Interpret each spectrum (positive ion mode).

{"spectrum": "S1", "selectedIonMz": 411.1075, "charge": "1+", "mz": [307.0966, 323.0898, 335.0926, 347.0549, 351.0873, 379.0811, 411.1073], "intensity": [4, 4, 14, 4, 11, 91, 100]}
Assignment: Likely formula C22H18O8 ([M+H]+, ion C22H19O8+). Estimated probability 0.95. Elutes at 450 s.
Peak formulas, by exact mass: 307.0966 = C19H15O4+; 323.0898 = C19H15O5+; 347.0549 = C20H11O6+; 379.0811 = C21H15O7+; 411.1073 = precursor

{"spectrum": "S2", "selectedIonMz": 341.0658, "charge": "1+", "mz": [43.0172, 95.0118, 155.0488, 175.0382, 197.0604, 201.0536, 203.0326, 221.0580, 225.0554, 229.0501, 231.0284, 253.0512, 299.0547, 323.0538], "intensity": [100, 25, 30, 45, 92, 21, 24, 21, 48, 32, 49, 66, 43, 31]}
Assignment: Likely formula C18H12O7 ([M+H]+, ion C18H13O7+). Estimated probability 0.96. Elutes at 451 s.
Peak formulas, by exact mass: 43.0172 = C2H3O+; 95.0118 = C5H3O2+; 155.0488 = C11H7O+; 175.0382 = C10H7O3+; 201.0536 = C12H9O3+; 203.0326 = C11H7O4+; 229.0501 = C13H9O4+; 231.0284 = C12H7O5+; 299.0547 = C16H11O6+; 323.0538 = C18H11O6+

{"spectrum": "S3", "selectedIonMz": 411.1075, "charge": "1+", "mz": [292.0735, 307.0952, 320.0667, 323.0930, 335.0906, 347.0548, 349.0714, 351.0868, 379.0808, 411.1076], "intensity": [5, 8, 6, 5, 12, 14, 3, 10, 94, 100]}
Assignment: Likely formula C22H18O8 ([M+H]+, ion C22H19O8+). Estimated probability 0.93. Elutes at 452 s.
Peak formulas, by exact mass: 307.0952 = C19H15O4+; 335.0906 = C20H15O5+; 347.0548 = C20H11O6+; 351.0868 = C20H15O6+; 379.0808 = C21H15O7+; 411.1076 = precursor

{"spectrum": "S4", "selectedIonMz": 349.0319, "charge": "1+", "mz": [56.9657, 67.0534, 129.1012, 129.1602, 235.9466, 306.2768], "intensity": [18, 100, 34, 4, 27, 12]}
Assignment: No annotation. Elutes at 452 s.

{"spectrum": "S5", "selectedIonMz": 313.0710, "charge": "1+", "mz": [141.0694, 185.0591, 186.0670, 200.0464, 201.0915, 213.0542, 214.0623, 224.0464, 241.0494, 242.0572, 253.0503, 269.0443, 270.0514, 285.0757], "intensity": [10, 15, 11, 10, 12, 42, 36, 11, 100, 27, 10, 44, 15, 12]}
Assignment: [M+H]+, C17H12O6, COc1cc2c(c3oc(=O)c4c(c13)CCC4=O)C1C=COC1O2, Aflatoxin b1 [level 2] Stereochemistry is not determined. Class: Coumarins and derivatives. Elutes at 454 s.
Peak formulas, by exact mass: 141.0694 = C11H9+; 185.0591 = C12H9O2+; 186.0670 = C12H10O2+•; 213.0542 = C13H9O3+; 214.0623 = C13H10O3+•; 224.0464 = C14H8O3+•; 241.0494 = C14H9O4+; 242.0572 = C14H10O4+•; 269.0443 = C15H9O5+; 270.0514 = C15H10O5+•; 285.0757 = C16H13O5+

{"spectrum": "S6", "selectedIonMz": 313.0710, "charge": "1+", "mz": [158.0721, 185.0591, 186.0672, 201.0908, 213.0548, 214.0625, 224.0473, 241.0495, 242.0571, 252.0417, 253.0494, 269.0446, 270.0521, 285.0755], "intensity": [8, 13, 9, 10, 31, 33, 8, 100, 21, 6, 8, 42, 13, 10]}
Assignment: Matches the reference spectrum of Aflatoxin b1. Formula C17H12O6, ion [M+H]+, structure COc1cc2c(c3oc(=O)c4c(c13)CCC4=O)C1C=COC1O2. Elutes at 457 s.
Peak formulas, by exact mass: 185.0591 = C12H9O2+; 213.0548 = C13H9O3+; 214.0625 = C13H10O3+•; 241.0495 = C14H9O4+; 242.0571 = C14H10O4+•; 253.0494 = C15H9O4+; 269.0446 = C15H9O5+; 270.0521 = C15H10O5+•; 285.0755 = C16H13O5+

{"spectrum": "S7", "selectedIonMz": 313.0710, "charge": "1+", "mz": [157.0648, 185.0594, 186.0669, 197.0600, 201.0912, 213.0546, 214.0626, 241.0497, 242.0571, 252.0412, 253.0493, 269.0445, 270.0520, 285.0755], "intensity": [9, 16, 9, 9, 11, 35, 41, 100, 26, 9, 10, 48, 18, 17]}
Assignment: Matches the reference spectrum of Aflatoxin b1. Formula C17H12O6, ion [M+H]+, structure COc1cc2c(c3oc(=O)c4c(c13)CCC4=O)C1C=COC1O2. Compound class: Phenylpropanoids and polyketides > Coumarins and derivatives. Elutes at 460 s.
Peak formulas, by exact mass: 157.0648 = C11H9O+; 185.0594 = C12H9O2+; 197.0600 = C13H9O2+; 213.0546 = C13H9O3+; 214.0626 = C13H10O3+•; 241.0497 = C14H9O4+; 242.0571 = C14H10O4+•; 253.0493 = C15H9O4+; 269.0445 = C15H9O5+; 270.0520 = C15H10O5+•; 285.0755 = C16H13O5+

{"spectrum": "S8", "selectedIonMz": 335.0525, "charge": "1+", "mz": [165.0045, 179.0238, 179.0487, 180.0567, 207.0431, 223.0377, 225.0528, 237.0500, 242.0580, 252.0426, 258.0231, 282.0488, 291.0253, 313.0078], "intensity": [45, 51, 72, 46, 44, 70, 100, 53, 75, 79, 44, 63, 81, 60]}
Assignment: Unknown. Elutes at 460 s.

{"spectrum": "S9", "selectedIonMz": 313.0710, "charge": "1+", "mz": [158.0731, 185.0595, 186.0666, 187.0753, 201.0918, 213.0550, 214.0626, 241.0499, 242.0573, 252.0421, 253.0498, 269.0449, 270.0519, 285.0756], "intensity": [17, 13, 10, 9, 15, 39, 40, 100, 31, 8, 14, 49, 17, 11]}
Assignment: Aflatoxin b1, C17H12O6, [M+H]+, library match (level 2). SMILES COc1cc2c(c3oc(=O)c4c(c13)CCC4=O)C1C=COC1O2. Elutes at 461 s.
Peak formulas, by exact mass: 158.0731 = C11H10O+•; 185.0595 = C12H9O2+; 213.0550 = C13H9O3+; 214.0626 = C13H10O3+•; 241.0499 = C14H9O4+; 242.0573 = C14H10O4+•; 253.0498 = C15H9O4+; 269.0449 = C15H9O5+; 270.0519 = C15H10O5+•; 285.0756 = C16H13O5+

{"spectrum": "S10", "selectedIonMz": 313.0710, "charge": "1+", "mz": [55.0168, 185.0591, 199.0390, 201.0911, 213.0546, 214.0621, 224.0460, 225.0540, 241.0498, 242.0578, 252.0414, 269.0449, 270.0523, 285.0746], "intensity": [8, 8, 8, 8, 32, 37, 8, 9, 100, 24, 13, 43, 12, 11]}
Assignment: [M+H]+ of Aflatoxin b1 (C17H12O6); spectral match. COc1cc2c(c3oc(=O)c4c(c13)CCC4=O)C1C=COC1O2. Compound class: Coumarins and derivatives. Elutes at 463 s.
Peak formulas, by exact mass: 55.0168 = C3H3O+; 185.0591 = C12H9O2+; 199.0390 = C12H7O3+; 213.0546 = C13H9O3+; 214.0621 = C13H10O3+•; 225.0540 = C14H9O3+; 241.0498 = C14H9O4+; 242.0578 = C14H10O4+•; 252.0414 = C15H8O4+•; 269.0449 = C15H9O5+; 270.0523 = C15H10O5+•; 285.0746 = C16H13O5+

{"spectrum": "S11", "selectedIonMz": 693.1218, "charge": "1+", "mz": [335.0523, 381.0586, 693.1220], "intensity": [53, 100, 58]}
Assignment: No annotation. Elutes at 465 s.

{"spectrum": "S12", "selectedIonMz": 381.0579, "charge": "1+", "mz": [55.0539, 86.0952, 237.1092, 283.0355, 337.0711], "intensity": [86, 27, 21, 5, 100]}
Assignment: Unknown. Elutes at 469 s.

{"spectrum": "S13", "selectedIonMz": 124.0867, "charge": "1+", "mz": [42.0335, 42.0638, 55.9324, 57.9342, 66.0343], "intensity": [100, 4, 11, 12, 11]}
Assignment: Likely formula C6H9N3 ([M+H]+, ion C6H10N3+). Estimated probability 0.93. Elutes at 469 s.
Ranked candidates for C6H9N3 [M+H]+: 2-amino-4,6-dimethylpyrimidine, Cc1cc(C)nc(N)n1 0.44; 2,5-dimethylpyrimidin-4-amine, Cc1ncc(C)c(N)n1 0.12; none of these 0.44
Peak formulas, by exact mass: 42.0335 = C2H4N+; 66.0343 = C4H4N+

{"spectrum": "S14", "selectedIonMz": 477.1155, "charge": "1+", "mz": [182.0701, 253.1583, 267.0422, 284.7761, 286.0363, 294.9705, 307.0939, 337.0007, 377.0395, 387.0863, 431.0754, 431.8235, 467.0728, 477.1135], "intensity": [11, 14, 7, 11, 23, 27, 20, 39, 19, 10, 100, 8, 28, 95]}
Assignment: Not annotated. Elutes at 470 s.

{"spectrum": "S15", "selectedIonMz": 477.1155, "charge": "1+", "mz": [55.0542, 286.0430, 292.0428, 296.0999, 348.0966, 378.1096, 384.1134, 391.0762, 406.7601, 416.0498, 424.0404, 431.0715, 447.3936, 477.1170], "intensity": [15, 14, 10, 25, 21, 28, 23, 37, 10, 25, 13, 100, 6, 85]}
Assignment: Not annotated. Elutes at 471 s.

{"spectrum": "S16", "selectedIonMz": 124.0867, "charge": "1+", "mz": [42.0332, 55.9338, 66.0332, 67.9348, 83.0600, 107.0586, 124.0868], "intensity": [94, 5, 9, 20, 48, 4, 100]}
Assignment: The ion is C6H10N3+. Estimated probability 1.00. Elutes at 473 s.
Peak formulas, by exact mass: 42.0332 = C2H4N+; 66.0332 = C4H4N+; 83.0600 = C4H7N2+; 124.0868 = precursor

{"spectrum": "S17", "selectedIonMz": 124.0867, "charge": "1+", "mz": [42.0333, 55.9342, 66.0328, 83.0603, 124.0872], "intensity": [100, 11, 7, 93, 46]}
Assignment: The ion is C6H10N3+. Estimated probability 1.00. Elutes at 476 s.
Peak formulas, by exact mass: 42.0333 = C2H4N+; 66.0328 = C4H4N+; 83.0603 = C4H7N2+; 124.0872 = precursor

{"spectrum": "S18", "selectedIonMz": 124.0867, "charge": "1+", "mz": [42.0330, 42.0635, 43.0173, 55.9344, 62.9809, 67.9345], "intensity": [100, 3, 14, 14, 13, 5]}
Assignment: Likely formula C6H9N3 ([M+H]+, ion C6H10N3+). Estimated probability 0.91. Elutes at 478 s.
Ranked candidates for C6H9N3 [M+H]+: 2-amino-4,6-dimethylpyrimidine, Cc1cc(C)nc(N)n1 0.33; benzene-1,3,5-triamine, Nc1cc(N)cc(N)c1 0.07; benzene-1,2,4-triamine, Nc1ccc(N)c(N)c1 0.06; none of these 0.54
Peak formulas, by exact mass: 42.0330 = C2H4N+

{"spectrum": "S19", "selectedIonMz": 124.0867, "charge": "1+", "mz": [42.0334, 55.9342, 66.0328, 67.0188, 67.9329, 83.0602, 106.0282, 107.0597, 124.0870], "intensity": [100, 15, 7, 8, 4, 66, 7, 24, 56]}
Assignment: The ion is C6H10N3+. Estimated probability 1.00. Elutes at 479 s.
Peak formulas, by exact mass: 42.0334 = C2H4N+; 66.0328 = C4H4N+; 83.0602 = C4H7N2+; 107.0597 = C6H7N2+; 124.0870 = precursor

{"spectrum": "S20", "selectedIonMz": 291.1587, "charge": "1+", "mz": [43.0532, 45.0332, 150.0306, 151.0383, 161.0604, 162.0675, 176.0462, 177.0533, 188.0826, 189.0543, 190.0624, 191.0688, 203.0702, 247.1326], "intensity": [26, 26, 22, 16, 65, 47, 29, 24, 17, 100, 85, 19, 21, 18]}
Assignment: Likely formula C17H22O4 ([M+H]+, ion C17H23O4+). Likely class: Benzopyrans. Estimated probability 0.98. Elutes at 482 s.
Peak formulas, by exact mass: 43.0532 = C3H7+; 45.0332 = C2H5O+; 150.0306 = C8H6O3+•; 151.0383 = C8H7O3+; 161.0604 = C10H9O2+; 162.0675 = C10H10O2+•; 176.0462 = C10H8O3+•; 177.0533 = C10H9O3+; 188.0826 = C12H12O2+•; 189.0543 = C11H9O3+; 190.0624 = C11H10O3+•; 203.0702 = C12H11O3+; 247.1326 = C15H19O3+

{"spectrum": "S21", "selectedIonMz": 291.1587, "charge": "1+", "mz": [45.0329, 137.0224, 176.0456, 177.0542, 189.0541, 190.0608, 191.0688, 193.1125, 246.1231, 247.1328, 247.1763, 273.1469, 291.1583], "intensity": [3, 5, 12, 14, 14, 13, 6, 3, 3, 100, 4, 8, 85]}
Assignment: Likely formula C17H22O4 ([M+H]+, ion C17H23O4+). Estimated probability 0.98. Elutes at 485 s.
Peak formulas, by exact mass: 137.0224 = C7H5O3+; 176.0456 = C10H8O3+•; 177.0542 = C10H9O3+; 189.0541 = C11H9O3+; 247.1328 = C15H19O3+; 273.1469 = C17H21O3+; 291.1583 = precursor

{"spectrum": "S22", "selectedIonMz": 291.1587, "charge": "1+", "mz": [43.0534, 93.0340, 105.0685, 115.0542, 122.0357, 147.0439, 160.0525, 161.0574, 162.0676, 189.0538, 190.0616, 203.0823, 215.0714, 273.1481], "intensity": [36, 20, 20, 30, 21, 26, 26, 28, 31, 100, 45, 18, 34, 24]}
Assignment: Likely formula C17H22O4 ([M+H]+, ion C17H23O4+). Estimated probability 0.97. Elutes at 485 s.
Ranked candidates for C17H22O4 [M+H]+: 7-hydroxy-2-(2-hydroxypropyl)-5-pentyl chromone, CCCCCc1cc(O)cc2oc(CC(C)O)cc(=O)c12 0.21; none of these 0.79
Peak formulas, by exact mass: 43.0534 = C3H7+; 93.0340 = C6H5O+; 115.0542 = C9H7+; 122.0357 = C7H6O2+•; 147.0439 = C9H7O2+; 160.0525 = C10H8O2+•; 162.0676 = C10H10O2+•; 189.0538 = C11H9O3+; 190.0616 = C11H10O3+•; 273.1481 = C17H21O3+

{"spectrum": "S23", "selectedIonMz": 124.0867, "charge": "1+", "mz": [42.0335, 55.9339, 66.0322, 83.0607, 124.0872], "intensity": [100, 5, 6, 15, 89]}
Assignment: The ion is C6H10N3+. Estimated probability 1.00. Elutes at 488 s.
Peak formulas, by exact mass: 42.0335 = C2H4N+; 83.0607 = C4H7N2+; 124.0872 = precursor

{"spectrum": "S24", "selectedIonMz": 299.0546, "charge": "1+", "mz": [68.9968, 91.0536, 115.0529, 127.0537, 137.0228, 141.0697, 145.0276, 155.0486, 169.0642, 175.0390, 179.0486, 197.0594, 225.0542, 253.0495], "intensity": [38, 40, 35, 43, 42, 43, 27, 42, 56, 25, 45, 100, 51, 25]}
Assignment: The ion is C16H11O6+. Estimated probability 1.00. Elutes at 491 s.
Peak formulas, by exact mass: 68.9968 = C3HO2+; 127.0537 = C10H7+; 137.0228 = C7H5O3+; 145.0276 = C9H5O2+; 155.0486 = C11H7O+; 169.0642 = C12H9O+; 175.0390 = C10H7O3+; 179.0486 = C13H7O+; 197.0594 = C13H9O2+; 225.0542 = C14H9O3+; 253.0495 = C15H9O4+

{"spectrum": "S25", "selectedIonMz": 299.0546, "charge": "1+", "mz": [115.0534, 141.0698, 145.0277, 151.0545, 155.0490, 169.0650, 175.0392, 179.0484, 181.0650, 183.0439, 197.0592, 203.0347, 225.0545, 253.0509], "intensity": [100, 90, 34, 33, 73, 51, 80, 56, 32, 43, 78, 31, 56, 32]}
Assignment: Likely formula C16H10O6 ([M+H]+, ion C16H11O6+). Estimated probability 0.96. Elutes at 492 s.
Peak formulas, by exact mass: 115.0534 = C9H7+; 145.0277 = C9H5O2+; 151.0545 = C12H7+; 155.0490 = C11H7O+; 169.0650 = C12H9O+; 175.0392 = C10H7O3+; 179.0484 = C13H7O+; 181.0650 = C13H9O+; 183.0439 = C12H7O2+; 197.0592 = C13H9O2+; 225.0545 = C14H9O3+

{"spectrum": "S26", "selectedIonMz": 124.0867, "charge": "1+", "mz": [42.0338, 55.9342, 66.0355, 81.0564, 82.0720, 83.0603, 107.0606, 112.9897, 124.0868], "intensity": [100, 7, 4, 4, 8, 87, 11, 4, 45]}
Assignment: The ion is C6H10N3+. Estimated probability 1.00. Elutes at 493 s.
Peak formulas, by exact mass: 42.0338 = C2H4N+; 83.0603 = C4H7N2+; 107.0606 = C6H7N2+; 124.0868 = precursor

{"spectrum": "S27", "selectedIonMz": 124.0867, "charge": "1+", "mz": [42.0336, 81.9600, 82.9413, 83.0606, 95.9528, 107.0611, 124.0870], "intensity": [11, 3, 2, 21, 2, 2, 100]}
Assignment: The ion is C6H10N3+. Estimated probability 1.00. Elutes at 497 s.
Peak formulas, by exact mass: 42.0336 = C2H4N+; 83.0606 = C4H7N2+; 107.0611 = C6H7N2+; 124.0870 = precursor

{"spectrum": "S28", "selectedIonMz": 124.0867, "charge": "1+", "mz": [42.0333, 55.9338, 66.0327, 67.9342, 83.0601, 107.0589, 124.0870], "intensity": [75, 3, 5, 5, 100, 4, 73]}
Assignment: The ion is C6H10N3+. Estimated probability 1.00. Elutes at 497 s.
Peak formulas, by exact mass: 42.0333 = C2H4N+; 66.0327 = C4H4N+; 83.0601 = C4H7N2+; 124.0870 = precursor

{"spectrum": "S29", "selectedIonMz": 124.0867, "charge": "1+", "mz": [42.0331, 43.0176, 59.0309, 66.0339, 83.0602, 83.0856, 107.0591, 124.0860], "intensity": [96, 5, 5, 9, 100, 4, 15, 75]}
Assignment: The ion is C6H10N3+. Estimated probability 1.00. Elutes at 499 s.
Peak formulas, by exact mass: 42.0331 = C2H4N+; 66.0339 = C4H4N+; 83.0602 = C4H7N2+; 124.0860 = precursor

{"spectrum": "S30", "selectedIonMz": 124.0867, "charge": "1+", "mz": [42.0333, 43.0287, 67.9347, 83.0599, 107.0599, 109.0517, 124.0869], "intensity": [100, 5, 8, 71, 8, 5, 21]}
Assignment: The ion is C6H10N3+. Estimated probability 1.00. Elutes at 501 s.
Peak formulas, by exact mass: 42.0333 = C2H4N+; 83.0599 = C4H7N2+; 107.0599 = C6H7N2+; 124.0869 = precursor

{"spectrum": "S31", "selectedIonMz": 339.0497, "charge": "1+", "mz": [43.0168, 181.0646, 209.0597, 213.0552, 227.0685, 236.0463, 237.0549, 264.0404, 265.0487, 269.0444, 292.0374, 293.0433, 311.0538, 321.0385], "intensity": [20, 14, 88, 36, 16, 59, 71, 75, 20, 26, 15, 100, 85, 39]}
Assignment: Likely formula C18H10O7 ([M+H]+, ion C18H11O7+). Estimated probability 0.93. Elutes at 501 s.
Peak formulas, by exact mass: 43.0168 = C2H3O+; 209.0597 = C14H9O2+; 236.0463 = C15H8O3+•; 237.0549 = C15H9O3+; 265.0487 = C16H9O4+; 269.0444 = C15H9O5+; 293.0433 = C17H9O5+; 311.0538 = C17H11O6+

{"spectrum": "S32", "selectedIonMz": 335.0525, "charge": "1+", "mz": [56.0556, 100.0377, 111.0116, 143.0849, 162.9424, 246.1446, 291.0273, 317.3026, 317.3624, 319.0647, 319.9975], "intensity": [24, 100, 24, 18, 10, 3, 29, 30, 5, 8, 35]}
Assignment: Not annotated. Elutes at 504 s.

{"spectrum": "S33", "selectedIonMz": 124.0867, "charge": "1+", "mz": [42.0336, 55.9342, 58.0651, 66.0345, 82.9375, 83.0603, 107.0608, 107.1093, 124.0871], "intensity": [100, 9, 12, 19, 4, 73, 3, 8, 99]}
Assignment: The ion is C6H10N3+. Estimated probability 1.00. Elutes at 506 s.
Peak formulas, by exact mass: 42.0336 = C2H4N+; 58.0651 = C3H8N+; 66.0345 = C4H4N+; 83.0603 = C4H7N2+; 124.0871 = precursor

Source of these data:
Sample origin: Aspergillus section Flavi
Mass spectrometer: Agilent Quadrupole Time-of-Flight LC/MS
Medium: Czapek yeast agar (CYA)
Extract: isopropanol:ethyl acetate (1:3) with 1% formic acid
Material: agar culture plugs
Time: 7 days
Data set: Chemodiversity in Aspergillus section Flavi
